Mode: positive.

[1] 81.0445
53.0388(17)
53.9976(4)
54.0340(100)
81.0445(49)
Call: Ion C4H5N2+, likely [M+H]+ of C4H4N2; structure open. tR 4.4 min.
Chance of each structure: 18% Pyrimidine, c1cncnc1 as [M+H]+; 7% 1H-imidazol-5-ylmethanol, OCc1cnc[nH]1 as [M+H-H2O]+; 3% Pyrazine, c1cnccn1 as [M+H]+; 72% other
Peaks: m/z 81.0445 precursor; m/z 54.0340 C3H4N+ loss of HCN

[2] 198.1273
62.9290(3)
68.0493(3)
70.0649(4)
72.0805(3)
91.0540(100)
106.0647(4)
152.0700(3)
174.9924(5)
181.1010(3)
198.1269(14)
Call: The ion is C14H16N+. Class: Benzene and substituted derivatives. tR 5.2 min.
Peaks: m/z 198.1269 precursor; m/z 91.0540 C7H7+

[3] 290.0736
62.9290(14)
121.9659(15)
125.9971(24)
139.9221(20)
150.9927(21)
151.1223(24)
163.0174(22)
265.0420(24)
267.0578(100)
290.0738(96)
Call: Unassigned. tR 5.0 min.

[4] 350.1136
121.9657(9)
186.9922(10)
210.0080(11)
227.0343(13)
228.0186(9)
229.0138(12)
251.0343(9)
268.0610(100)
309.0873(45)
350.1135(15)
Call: Not annotated. tR 5.5 min.

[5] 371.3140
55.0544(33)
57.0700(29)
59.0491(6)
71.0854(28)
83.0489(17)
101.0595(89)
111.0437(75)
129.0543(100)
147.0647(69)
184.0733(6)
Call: Di(2-ethylhexyl) adipate, C22H42O4, [M+H]+, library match (level 2). SMILES CCCCC(CC)COC(=O)CCCCC(=O)OCC(CC)CCCC. (Lipids and lipid-like molecules > Fatty Acyls). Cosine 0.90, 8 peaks. tR 3.5 min.
Peaks: m/z 147.0647 C6H11O4+; m/z 129.0543 C6H9O3+; m/z 111.0437 C6H7O2+; m/z 101.0595 C5H9O2+; m/z 83.0489 C5H7O+; m/z 71.0854 C5H11+; m/z 57.0700 C4H9+; m/z 55.0544 C4H7+

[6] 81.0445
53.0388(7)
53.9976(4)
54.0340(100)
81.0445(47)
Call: Ion C4H5N2+, likely [M+H]+ of C4H4N2; structure open. tR 5.1 min.
Chance of each structure: 18% Pyrimidine, c1cncnc1 as [M+H]+; 7% 1H-imidazol-5-ylmethanol, OCc1cnc[nH]1 as [M+H-H2O]+; 3% Pyrazine, c1cnccn1 as [M+H]+; 72% other
Peaks: m/z 81.0445 precursor; m/z 54.0340 C3H4N+ loss of HCN

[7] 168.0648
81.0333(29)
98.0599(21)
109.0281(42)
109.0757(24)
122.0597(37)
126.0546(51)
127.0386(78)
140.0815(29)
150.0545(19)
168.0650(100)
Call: The ion is C8H10NO3+. tR 4.0 min.
Peaks: m/z 168.0650 precursor; m/z 150.0545 C8H8NO2+ loss of H2O; m/z 127.0386 C6H7O3+ loss of C2H3N; m/z 126.0546 C6H8NO2+ loss of C2H2O; m/z 122.0597 C7H8NO+ loss of CH2O2; m/z 109.0281 C6H5O2+ loss of C2H5NO; m/z 98.0599 C5H8NO+ loss of C3H2O2; m/z 81.0333 C5H5O+ loss of C3H5NO2

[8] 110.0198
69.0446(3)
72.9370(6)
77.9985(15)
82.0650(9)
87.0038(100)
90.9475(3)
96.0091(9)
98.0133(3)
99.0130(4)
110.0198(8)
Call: No confident match or formula. tR 5.7 min.

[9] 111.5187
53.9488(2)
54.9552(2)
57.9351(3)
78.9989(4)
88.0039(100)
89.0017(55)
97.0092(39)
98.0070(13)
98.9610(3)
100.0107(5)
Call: No confident match or formula. tR 5.7 min.

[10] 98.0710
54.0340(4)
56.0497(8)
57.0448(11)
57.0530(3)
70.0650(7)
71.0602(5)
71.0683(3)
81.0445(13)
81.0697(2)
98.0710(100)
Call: The ion is C4H8N3+. tR 4.4 min.
Peaks: m/z 98.0710 precursor; m/z 81.0445 C4H5N2+ loss of NH3; m/z 71.0602 C3H7N2+ loss of HCN; m/z 57.0448 C2H5N2+ loss of C2H3N; m/z 56.0497 C3H6N+ loss of CH2N2; m/z 54.0340 C3H4N+ loss of CH4N2

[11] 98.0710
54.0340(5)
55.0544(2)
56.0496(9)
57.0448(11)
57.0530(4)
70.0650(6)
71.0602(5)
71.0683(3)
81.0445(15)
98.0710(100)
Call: No confident match or formula. tR 5.3 min.

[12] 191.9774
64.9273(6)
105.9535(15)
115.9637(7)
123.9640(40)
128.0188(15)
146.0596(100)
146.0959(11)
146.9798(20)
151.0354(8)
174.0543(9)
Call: Unassigned. tR 5.7 min.

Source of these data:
Organism or sample type: Mus musculus
Mass spectrometer: Q Exactive
Method: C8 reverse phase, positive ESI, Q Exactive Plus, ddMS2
Material: stomach tissue
Project: Mice GIMap Stomach Positive
